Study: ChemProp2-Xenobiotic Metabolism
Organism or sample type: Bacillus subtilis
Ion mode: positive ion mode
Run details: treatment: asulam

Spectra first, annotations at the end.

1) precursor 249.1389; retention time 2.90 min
91.055 2
105.070 100 (C8H9+)
136.075 3
143.081 2
145.076 5 (C9H9N2+)
158.084 3
249.139 66 (precursor)
2) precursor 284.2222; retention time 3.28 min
62.887 1
67.055 4
69.070 11 (C5H9+)
72.081 1
79.055 3
83.086 2
86.097 100 (C5H12N+)
93.070 5 (C7H9+)
95.086 2
97.065 3
107.086 4
120.044 2
121.048 2
130.065 9 (C9H8N+)
132.102 48 (C6H14NO2+)
135.117 6 (C10H15+)
144.045 4
153.127 2
189.066 3
217.059 2
239.118 2
284.221 1 (precursor)
3) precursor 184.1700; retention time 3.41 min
55.055 29 (C4H7+)
57.071 63 (C4H9+)
69.071 100 (C5H9+)
71.086 20 (C5H11+)
72.081 85 (C4H10N+)
74.097 30 (C4H12N+)
75.101 28
81.070 20 (C6H9+)
83.086 87 (C6H11+)
85.065 18 (C5H9O+)
86.097 77 (C5H12N+)
93.070 22 (C7H9+)
95.086 18 (C7H11+)
97.065 29 (C6H9O+)
100.076 25 (C5H10NO+)
107.086 19 (C8H11+)
111.081 24 (C7H11O+)
114.092 22 (C6H12NO+)
125.133 18 (C9H17+)
149.133 57 (C11H17+)
167.143 43 (C11H19O+)
184.170 76 (precursor)
4) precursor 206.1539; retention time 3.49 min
57.071 15 (C4H9+)
60.082 3
85.065 10 (C5H9O+)
88.022 4
91.055 9 (C7H7+)
105.070 100 (C8H9+)
116.053 9
122.097 54 (C8H12N+)
192.772 2
206.154 18 (precursor)
5) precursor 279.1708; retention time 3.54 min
54.034 2
68.050 9 (C4H6N+)
80.050 39 (C5H6N+)
94.065 6 (C6H8N+)
116.071 3
120.082 2
136.112 100 (C9H14N+)
205.076 6
222.125 5
223.126 7
233.070 8
233.166 5 (C14H21N2O+)
237.141 4
251.081 17
269.078 2
6) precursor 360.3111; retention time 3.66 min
57.070 10 (C4H9+)
57.893 3
74.097 100 (C4H12N+)
77.004 3
83.086 3
90.055 13 (C3H8NO2+)
246.124 4
304.968 4
7) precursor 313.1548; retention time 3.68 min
63.026 2
70.066 5 (C4H8N+)
80.949 2
91.055 17 (C7H7+)
94.974 2
95.086 2
114.056 2
116.070 4 (C5H10NO2+)
122.108 2
143.085 3
144.044 13 (C9H6NO+)
153.071 2
159.080 2
165.128 2
168.081 13 (C12H10N+)
170.097 100 (C12H12N+)
221.805 4
267.148 6
313.151 5
8) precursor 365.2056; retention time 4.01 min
74.097 5 (C4H12N+)
80.948 4
110.101 4
153.053 6 (C6H10NaO3+)
220.131 6 (C11H19NNaO2+)
252.121 22 (C11H19NNaO4+)
266.136 40 (C12H21NNaO4+)
314.723 4
333.126 6
365.204 100 (precursor)
9) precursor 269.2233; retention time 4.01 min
55.055 3
57.071 3
67.055 2
69.071 4
70.066 23 (C4H8N+)
71.086 5 (C5H11+)
81.070 4 (C6H9+)
83.086 2
85.102 2
95.086 4 (C7H11+)
97.065 2
105.070 10 (C8H9+)
109.101 3
115.087 100 (C5H11N2O+)
137.133 2
201.102 2
220.802 5
241.171 3
249.107 2
251.210 4
259.052 2
269.222 2 (precursor)
10) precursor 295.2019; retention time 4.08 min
55.055 6 (C4H7+)
55.897 5
69.071 7 (C5H9+)
83.050 26 (C5H7O+)
105.070 10 (C8H9+)
120.081 22 (C8H10N+)
136.112 49 (C9H14N+)
150.128 10 (C10H16N+)
164.107 100 (C10H14NO+)
181.134 16 (C10H17N2O+)
193.133 24
221.201 11 (C14H25N2+)
249.196 83 (C15H25N2O+)
295.203 38 (precursor)
11) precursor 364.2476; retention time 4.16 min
60.045 24 (C2H6NO+)
74.097 6 (C4H12N+)
88.040 8 (C3H6NO2+)
95.086 9 (C7H11+)
105.070 7 (C8H9+)
106.050 52 (C3H8NO3+)
119.086 6 (C9H11+)
120.081 100 (C8H10N+)
136.062 7
147.117 12 (C11H15+)
161.133 7 (C12H17+)
166.087 76 (C9H12NO2+)
175.028 5
175.149 7 (C13H19+)
259.206 11 (C18H27O+)
303.329 8
12) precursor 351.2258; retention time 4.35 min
74.097 10 (C4H12N+)
123.053 8 (C4H8N2NaO+)
127.847 5
129.125 5
151.048 21 (C5H8N2NaO2+)
152.032 20 (C5H7NNaO3+)
169.059 22 (C5H10N2NaO3+)
222.796 9
303.346 5
315.376 4
334.198 7
339.964 4
351.226 100 (precursor)

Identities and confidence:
1 (249.1389): Tentative composition C17H17N2+.
2 (284.2222): Ion C16H30NO3+, likely [M+H]+ of C16H29NO3; structure open. Class: Carboxylic acids and derivatives. Confidence 0.71.
3 (184.1700): Composition C11H22NO+; not identified further.
Possible structures for C11H23NO2 [M+H-H2O]+ (probability): 3-hydroxyundecanamide, CCCCCCCCC(O)CC(N)=O (23%) | not listed (77%)
4 (206.1539): Ion C13H20NO+, likely [M+H]+ of C13H19NO; structure open. Class: Fatty Acyls. Confidence 0.98.
Possible structures for C13H19NO [M+H]+ (probability): N-(2-phenylethyl)pentanamide, CCCCC(=O)NCCc1ccccc1 (19%) | 3-methyl-n-(2-phenylethyl)butanamide, CC(C)CC(=O)NCCc1ccccc1 (19%) | 2-Methylbutyric acid 2-phenylethylamide, CCC(C)C(=O)NCCc1ccccc1 (3%) | not listed (59%)
5 (279.1708): Ion C15H23N2O3+, likely [M+H]+ of C15H22N2O3; structure open. Class: Carboxylic acids and derivatives.
Possible structures for C15H22N2O3 [M+H]+ (probability): CC(C)CC(C(=O)N1CCCC1C(=O)O)n1cccc1 (in silico) (11%) | not listed (89%)
6 (360.3111): Tentative composition C20H42NO4+.
7 (313.1548): Ion C18H21N2O3+, likely [M+H]+ of C18H20N2O3; structure open. Class: Carboxylic acids and derivatives.
8 (365.2056): Ion C17H30N2NaO5+, likely [M+Na]+ of C17H30N2O5; structure open. Class: Carboxylic acids and derivatives. Confidence 0.97.
Possible structures for C17H30N2O5 [M+Na]+ (probability): CC(C)CC(=O)C(=O)NC(CC(C)C)C(=O)NC(C(=O)O)C(C)C (in silico) (10%) | CCC(C)C(NC(=O)C(=O)CC(C)C)C(=O)NC(C(=O)O)C(C)C (in silico) (6%) | not listed (84%)
9 (269.2233): Tentative composition C15H29N2O2+.
10 (295.2019): Ion C16H27N2O3+, likely [M+H]+ of C16H26N2O3; structure open. Class: Carboxylic acids and derivatives. Confidence 0.78.
11 (364.2476): Ion C21H34NO4+, likely [M+H]+ of C21H33NO4; structure open. Confidence 0.94.
Possible structures for C21H33NO4 [M+H]+ (probability): 2-(12-hydroxydodecanoylamino)-3-phenylpropanoic acid, O=C(CCCCCCCCCCCO)NC(Cc1ccccc1)C(=O)O (8%) | not listed (92%)
12 (351.2258): Ion C17H32N2NaO4+, likely [M+Na]+ of C17H32N2O4; structure open. Class: Carboxylic acids and derivatives.
Possible structures for C17H32N2O4 [M+Na]+ (probability): 5-amino-2-(dodecanoylamino)-5-oxopentanoic acid, CCCCCCCCCCCC(=O)NC(CCC(N)=O)C(=O)O (17%) | not listed (83%)
